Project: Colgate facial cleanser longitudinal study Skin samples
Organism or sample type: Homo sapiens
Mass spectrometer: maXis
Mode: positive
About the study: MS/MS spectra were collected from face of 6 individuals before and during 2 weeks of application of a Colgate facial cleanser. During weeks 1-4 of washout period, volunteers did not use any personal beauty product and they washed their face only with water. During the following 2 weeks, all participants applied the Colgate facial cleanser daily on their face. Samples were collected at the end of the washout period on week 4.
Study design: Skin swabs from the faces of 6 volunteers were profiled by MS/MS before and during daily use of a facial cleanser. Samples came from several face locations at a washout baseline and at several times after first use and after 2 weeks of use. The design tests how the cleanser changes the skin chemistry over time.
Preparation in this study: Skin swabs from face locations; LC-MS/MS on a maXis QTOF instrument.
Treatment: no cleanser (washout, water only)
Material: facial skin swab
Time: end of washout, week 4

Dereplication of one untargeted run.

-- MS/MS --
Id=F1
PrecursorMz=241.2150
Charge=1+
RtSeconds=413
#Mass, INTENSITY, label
241.2150, 64, precursor
224.2099, 23, 
223.2036, 100, C15H27O+ (loss of H2O)
217.0651, 4, 
206.1946, 11, 
205.1948, 66, C15H25+ (loss of 2 H2O)
185.1549, 13, 
171.1364, 11, C10H19O2+ (loss of C5H10)
167.1441, 25, C11H19O+ (loss of C4H10O)
165.1644, 5, C12H21+ (loss of C3H8O2)
164.1503, 4, 
163.1480, 12, C12H19+ (loss of C3H10O2)
157.1626, 4, 
157.1212, 15, C9H17O2+ (loss of C6H12)
153.1271, 7, C10H17O+ (loss of C5H12O)
151.1498, 5, 
149.1269, 9, 
143.1064, 8, C8H15O2+ (loss of C7H14)
141.1278, 4, 
139.1509, 5, 
139.1107, 6, C9H15O+
135.1146, 6, 
129.0917, 12, C7H13O2+
125.0956, 19, C8H13O+
123.1162, 6, C9H15+
121.0965, 4, 
115.0723, 5, 
111.1192, 4, 
109.0995, 8, 
107.0883, 12, 
99.0788, 5, 
97.1015, 14, C7H13+
95.0850, 11, C7H11+
93.0713, 6, 
87.0753, 5, 
85.1019, 13, C6H13+
Assignment: C15H29O2+; most likely C15H28O2 as [M+H]+. No structure assigned. Confidence 0.93.

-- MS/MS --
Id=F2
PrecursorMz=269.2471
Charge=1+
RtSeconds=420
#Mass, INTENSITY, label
248.2278, 3, 
247.2253, 27, 
230.2200, 7, 
229.2150, 100, C14H29O2+ (loss of C3H4)
212.2085, 2, 
211.2050, 49, C14H27O+ (loss of C3H6O)
137.1330, 2, 
109.1008, 3, 
103.0747, 3, 
97.1015, 2, 
95.0856, 5, C7H11+
Assignment: The ion is C17H33O2+. Likely class: Fatty Acyls. Confidence 0.99.

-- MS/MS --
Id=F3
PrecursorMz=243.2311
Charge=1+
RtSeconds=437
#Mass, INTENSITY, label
243.2308, 100, precursor
241.2153, 1, 
225.2247, 1, 
225.1555, 1, 
223.2048, 1, 
206.2039, 1, 
205.1934, 1, 
201.1852, 1, C12H25O2+ (loss of C3H6)
185.1505, 1, 
173.1519, 1, C10H21O2+ (loss of C5H10)
163.1466, 1, C12H19+ (loss of C3H12O2)
159.1367, 1, C9H19O2+ (loss of C6H12)
150.1311, 1, 
129.0911, 1, C7H13O2+
125.0961, 1, C8H13O+
123.1141, 1, 
113.0954, 1, C7H13O+
111.0779, 1, 
103.0752, 3, C5H11O2+
101.0587, 2, C5H9O2+
97.0993, 1, 
97.0656, 1, C6H9O+
95.0846, 1, C7H11+
89.0583, 2, 
85.1013, 3, C6H13+
83.0471, 1, 
Assignment: C15H31O2+; most likely C15H30O2 as [M+H]+. No structure assigned. Likely class: Fatty Acyls. Confidence 1.00.
Ranked candidates for C15H30O2 [M+H]+: 16% Methyl tetradecanoate, CCCCCCCCCCCCCC(=O)OC; 8% Pentadecanoic acid, CCCCCCCCCCCCCCC(=O)O; 3% 10,12-dimethyltridecanoic acid, CC(C)CC(C)CCCCCCCCC(=O)O; 73% not listed

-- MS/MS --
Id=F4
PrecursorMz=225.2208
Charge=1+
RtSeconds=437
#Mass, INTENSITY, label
225.2228, 84, precursor
207.2110, 57, C15H27+ (loss of H2O)
200.9660, 12, 
161.1376, 12, 
151.1487, 14, C11H19+ (loss of C4H10O)
141.1220, 7, 
139.1474, 9, C10H19+ (loss of C5H10O)
137.1320, 52, C10H17+ (loss of C5H12O)
125.1270, 30, 
123.1138, 25, 
113.0987, 18, 
111.1168, 74, C8H15+
110.1042, 10, 
110.0198, 3, 
109.0995, 35, 
99.0853, 9, 
98.1066, 16, 
97.1048, 28, 
95.0861, 100, C7H11+
85.0598, 17, 
84.0896, 12, 
83.0847, 28, C6H11+
81.0694, 43, C6H9+
Assignment: The ion is C15H29O+. Confidence 1.00.

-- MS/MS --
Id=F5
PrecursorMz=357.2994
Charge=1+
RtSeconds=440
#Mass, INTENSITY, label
357.2994, 28, precursor
355.2712, 8, 
355.1461, 4, 
344.0804, 4, 
340.2934, 9, 
339.2897, 56, C21H39O3+ (loss of H2O)
283.2585, 9, 
281.2871, 5, 
266.2570, 42, 
265.2529, 100, C18H33O+ (loss of C3H8O3)
260.1712, 4, 
248.2409, 4, 
247.2414, 49, C18H31+
205.1928, 5, 
191.1848, 7, 
187.1491, 4, 
169.1593, 5, C11H21O+
165.1695, 6, 
155.1823, 5, 
155.1432, 4, C10H19O+
153.1269, 5, C10H17O+
149.1302, 10, 
137.1317, 5, C10H17+
135.1145, 11, 
132.0964, 8, 
125.1013, 5, 
121.1010, 12, C9H13+
111.1235, 4, 
111.1094, 4, 
109.1013, 6, C8H13+
108.0852, 4, 
107.0453, 4, 
97.1009, 7, C7H13+
97.0670, 6, 
95.0840, 8, 
86.0961, 4, 
Assignment: C21H41O4+; most likely C21H40O4 as [M+H]+. No structure assigned. Likely class: Glycerolipids. Confidence 0.94.

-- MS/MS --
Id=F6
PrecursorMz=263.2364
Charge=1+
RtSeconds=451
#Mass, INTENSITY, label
263.2346, 100, precursor
260.1201, 5, 
246.2296, 1, 
245.2256, 29, C18H29+ (loss of H2O)
219.2055, 5, 
209.1473, 5, 
189.1610, 4, 
179.1824, 4, 
177.1659, 7, 
176.1487, 8, 
175.1430, 1, 
169.1168, 4, 
161.1335, 3, C12H17+
151.1467, 4, C11H19+
137.0926, 6, 
135.1156, 8, C10H15+
133.0997, 7, C10H13+
123.1166, 8, C9H15+
119.0831, 1, 
111.1189, 7, 
111.0808, 4, C7H11O+
109.0998, 6, C8H13+
Assignment: The ion is C18H31O+. Confidence 1.00.

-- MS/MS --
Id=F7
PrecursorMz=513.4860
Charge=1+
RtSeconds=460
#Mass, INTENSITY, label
511.3389, 3, 
511.3035, 3, 
510.3462, 3, 
495.3535, 5, 
454.3423, 3, 
453.3400, 11, 
435.3233, 5, 
347.2198, 2, 
276.2550, 3, 
275.2582, 10, C16H35O3+
263.1665, 3, 
258.2509, 10, 
257.2466, 65, C16H33O2+
240.2381, 17, 
239.2360, 100, C16H31O+
231.1324, 2, 
221.2285, 3, 
191.1780, 9, C14H23+
189.1265, 3, 
185.1357, 2, 
137.1336, 3, 
133.1029, 2, 
109.1004, 5, C8H13+
97.1022, 6, C7H13+
95.0846, 6, C7H11+
Assignment: The ion is C32H65O4+. Confidence 0.96.

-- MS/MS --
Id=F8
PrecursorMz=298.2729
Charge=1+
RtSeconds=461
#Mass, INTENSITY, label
276.2596, 4, 
275.2569, 14, 
258.2527, 9, 
257.2472, 100, C16H33O2+ (loss of C2H3N)
240.2413, 5, 
239.2353, 39, C16H31O+ (loss of C2H5NO)
237.2164, 2, 
163.1366, 2, 
158.1250, 3, 
139.1120, 4, 
123.1141, 3, 
103.0724, 5, 
97.0987, 3, 
95.0860, 5, C7H11+
89.0601, 2, 
83.0854, 3, 
Assignment: The ion is C18H36NO2+. Confidence 0.95.

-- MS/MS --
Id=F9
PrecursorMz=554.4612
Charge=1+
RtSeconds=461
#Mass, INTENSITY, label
554.4604, 100, precursor
552.3191, 6, 
551.3840, 1, 
551.3193, 5, 
539.4872, 1, 
539.4339, 2, 
538.4398, 19, 
537.4348, 63, C29H61O8+ (loss of NH3)
493.4018, 4, 
449.3743, 2, 
440.2485, 2, 
387.3542, 2, 
343.3175, 4, 
337.0971, 1, 
329.2080, 2, 
328.2031, 2, 
327.2010, 15, C14H31O8+
300.3133, 1, 
299.2910, 7, 
283.1754, 4, C12H27O7+
265.1525, 1, 
255.2651, 2, 
239.0837, 2, 
223.0629, 2, 
221.1355, 4, 
195.1035, 1, 
177.1120, 13, 
154.9999, 1, 
133.0860, 14, 
131.0691, 2, 
127.1456, 2, 
117.0896, 1, 
113.1350, 1, 
91.0542, 1, 
89.0590, 8, 
Assignment: The ion is C29H64NO8+. Another ion of the same compound would help confirm this. Confidence 0.93.

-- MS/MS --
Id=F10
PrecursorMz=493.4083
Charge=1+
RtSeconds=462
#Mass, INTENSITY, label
493.4093, 100, precursor
491.3391, 8, 
449.3878, 12, 
405.3571, 3, C23H49O5+ (loss of C4H8O2)
347.2128, 3, 
343.3269, 7, 
305.1479, 4, 
300.2953, 7, 
299.2930, 9, C19H39O2+
291.2199, 3, 
284.1784, 3, 
283.2626, 2, 
283.1743, 56, C12H27O7+
265.1646, 3, C12H25O6+
257.2274, 3, C19H29+
255.2646, 3, 
239.1434, 7, 
221.1390, 4, 
217.1173, 3, 
211.2391, 3, 
195.1238, 4, C8H19O5+
178.1197, 3, 
177.1111, 49, 
173.0995, 3, 
163.1095, 3, 
155.1722, 3, 
133.0851, 45, 
127.1473, 8, C9H19+
121.0391, 3, 
113.0594, 3, C6H9O2+
107.0715, 3, 
105.0686, 3, C8H9+
99.0818, 3, 
97.0981, 6, 
89.0581, 24, 
87.0415, 3, 
Assignment: C27H57O7+; most likely C27H56O7 as [M+H]+. No structure assigned. Likely class: Organooxygen compounds. Confidence 0.96.
Ranked candidates for C27H56O7 [M+H]+: 45% CCCCCCCCCCCCCCCOCCOCCOCCOCCOCCOCCO; 4% CC(C)CCCC(C)CCCC(C)CCOCCOCCOCCOCCOCCOCCO; 51% not listed

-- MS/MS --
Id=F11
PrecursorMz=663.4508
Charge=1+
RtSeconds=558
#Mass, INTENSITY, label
663.4536, 100, precursor
661.4926, 15, 
609.3898, 6, 
608.3967, 16, 
607.3922, 28, C38H56O4P+ (loss of C4H8)
559.3986, 5, 
552.3391, 16, 
551.3287, 44, C34H48O4P+
496.2680, 11, 
495.2662, 52, C30H40O4P+
445.3257, 5, 
440.2064, 17, 
439.1997, 53, C26H32O4P+
384.1467, 8, 
383.1389, 35, C22H24O4P+
381.3046, 5, 
381.1292, 6, 
363.1743, 6, 
327.0783, 26, 
311.2385, 5, 
289.2229, 5, 
279.1834, 5, 
251.0453, 14, 
233.1703, 8, 
219.1730, 5, 
191.9932, 5, 
175.1354, 5, 
175.1092, 5, 
174.1589, 7, 
173.1546, 25, 
151.0765, 5, 
117.0933, 19, 
115.1098, 8, 
99.0441, 6, 
98.0746, 5, 
81.0327, 5, 
Assignment: Level 3: C42H63O4P | [M+H]+ | Tris(2,4-di-tert-butylphenyl)phosphate or isomer | CC(C)(C)c1ccc(OP(=O)(Oc2ccc(C(C)(C)C)cc2C(C)(C)C)Oc2ccc(C(C)(C)C)cc2C(C)(C)C)c(C(C)(C)C)c1. Class: Organic acids and derivatives / Organic phosphoric acids and derivatives.

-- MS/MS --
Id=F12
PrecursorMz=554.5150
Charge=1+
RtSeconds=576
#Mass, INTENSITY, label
538.5175, 6, 
537.5087, 27, 
536.5046, 100, C34H66NO3+ (loss of H2O)
519.5008, 7, 
518.4920, 22, C34H64NO2+ (loss of 2 H2O)
511.2741, 8, 
507.4947, 8, 
425.1833, 5, 
333.3145, 5, 
315.2896, 5, C19H39O3+
300.2965, 5, 
296.2919, 7, C19H38NO+
283.2795, 8, 
282.2677, 13, 
273.2555, 5, C20H33+
272.2593, 11, C16H34NO2+
265.2690, 27, 
264.3235, 5, 
264.2669, 91, C18H34N+
253.2746, 5, 
252.2659, 24, 
236.2371, 19, C16H30N+
225.2464, 7, 
224.2471, 5, 
223.0630, 7, 
211.1261, 5, 
203.1232, 7, 
197.1886, 5, C13H25O+
169.1999, 6, 
142.9374, 6, 
124.0852, 5, 
118.0892, 7, 
97.1007, 7, C7H13+
97.0625, 5, 
89.0613, 5, 
87.0423, 6, 
Assignment: C34H68NO4+; most likely C34H67NO4 as [M+H]+. No structure assigned. Likely class: Organooxygen compounds. Confidence 0.93.

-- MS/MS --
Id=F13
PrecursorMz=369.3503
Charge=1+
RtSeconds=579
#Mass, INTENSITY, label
369.3508, 100, precursor
367.2102, 2, 
287.2794, 2, 
273.2557, 5, C20H33+ (loss of C7H12)
259.2404, 5, C19H31+
257.2314, 2, 
243.2074, 3, 
233.2261, 2, C17H29+
229.2006, 2, 
219.2075, 2, 
215.1767, 5, 
203.1781, 4, C15H23+
201.1620, 5, C15H21+
193.1953, 3, C14H25+
175.1467, 7, C13H19+
165.1568, 2, 
163.1495, 4, 
161.1322, 11, C12H17+
150.1349, 3, 
149.1308, 3, 
147.1170, 11, C11H15+
137.1315, 3, C10H17+
135.1147, 6, 
134.1056, 2, 
123.1189, 3, 
122.1037, 2, 
121.1003, 4, C9H13+
119.0829, 2, 
111.1194, 4, 
109.1000, 2, C8H13+
107.0844, 2, C8H11+
105.0690, 4, C8H9+
97.1010, 2, C7H13+
95.0853, 4, C7H11+
93.0736, 2, 
91.0551, 2, C7H7+
Assignment: The ion is C27H45+. Likely class: Steroids and steroid derivatives. Confidence 1.00.
